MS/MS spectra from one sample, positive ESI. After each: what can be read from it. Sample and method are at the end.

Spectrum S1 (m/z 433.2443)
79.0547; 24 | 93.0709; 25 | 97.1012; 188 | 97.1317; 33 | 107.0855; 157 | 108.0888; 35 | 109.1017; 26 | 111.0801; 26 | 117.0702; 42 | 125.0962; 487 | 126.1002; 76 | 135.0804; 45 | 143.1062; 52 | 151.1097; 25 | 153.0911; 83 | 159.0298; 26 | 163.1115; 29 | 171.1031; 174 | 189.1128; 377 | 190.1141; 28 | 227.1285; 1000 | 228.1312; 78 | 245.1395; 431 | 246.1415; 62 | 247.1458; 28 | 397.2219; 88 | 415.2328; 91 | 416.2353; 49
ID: Ion formula probably C21H37O9+. It comes off at 4.3 min.

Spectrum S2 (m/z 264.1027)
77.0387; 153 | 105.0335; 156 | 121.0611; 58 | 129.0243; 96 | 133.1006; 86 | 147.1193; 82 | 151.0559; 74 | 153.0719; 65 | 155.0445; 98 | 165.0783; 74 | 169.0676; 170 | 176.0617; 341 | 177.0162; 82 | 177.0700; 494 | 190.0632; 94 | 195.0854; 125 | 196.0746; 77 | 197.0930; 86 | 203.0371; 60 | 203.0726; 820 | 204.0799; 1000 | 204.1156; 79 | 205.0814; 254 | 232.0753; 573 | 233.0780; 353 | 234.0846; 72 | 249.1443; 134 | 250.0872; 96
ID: Assigned ions: 250.0872 C16H12NO2+, 232.0753 C16H10NO+, 204.0799 C15H10N+, 177.0700 C14H9+, 105.0335 C7H5O+, 77.0387 C6H5+. Likely formula C17H13NO2 ([M+H]+, ion C17H14NO2+). Likely class: Benzene and substituted derivatives. Confidence 0.95. It comes off at 5.2 min.
Possible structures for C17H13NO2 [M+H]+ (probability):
methyl 2-cyano-3,3-diphenylprop-2-enoate, COC(=O)C(C#N)=C(c1ccccc1)c1ccccc1, p=45%
COC(=O)C(C#N)=C1C=CC=CC(c2ccccc2)=C1, p=8%
COC(=O)C(C#N)=C1C=CC=CC=C1c1ccccc1, p=4%
methyl 2-isocyano-3,3-diphenylprop-2-enoate, [C-]#[N+]C(C(=O)OC)=C(c1ccccc1)c1ccccc1, p=4%
not listed, p=39%

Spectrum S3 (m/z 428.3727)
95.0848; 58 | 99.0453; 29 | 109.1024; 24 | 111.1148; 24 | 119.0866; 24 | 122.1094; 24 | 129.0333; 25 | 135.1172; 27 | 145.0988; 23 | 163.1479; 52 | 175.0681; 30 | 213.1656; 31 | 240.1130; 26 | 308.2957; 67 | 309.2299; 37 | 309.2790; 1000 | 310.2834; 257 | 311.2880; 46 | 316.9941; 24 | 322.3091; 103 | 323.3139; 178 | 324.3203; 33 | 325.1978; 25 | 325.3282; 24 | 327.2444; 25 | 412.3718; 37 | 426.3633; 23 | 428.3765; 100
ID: Ion formula C25H50NO4+; adduct and structure open. Confidence 0.98. It comes off at 6.4 min.
Possible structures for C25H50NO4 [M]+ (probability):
CCCCCCCCC=CCCCCCCCC(=O)OCC[N+](C)(CCO)CCO, p=35%
CCCCCCCCC=CCCCCCCCC(=O)OCC[N+](C)(C)CC(O)CO, p=4%
not listed, p=61%

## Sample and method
Organism: Homo sapiens
MS platform: maXis
Method: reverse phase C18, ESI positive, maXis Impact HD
Material: face skin swab
Treatment: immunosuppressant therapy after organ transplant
Time: lab visit
Side: Left
Extract: methanol 100%
Clinical group: transplant recipients, chronic illness
Data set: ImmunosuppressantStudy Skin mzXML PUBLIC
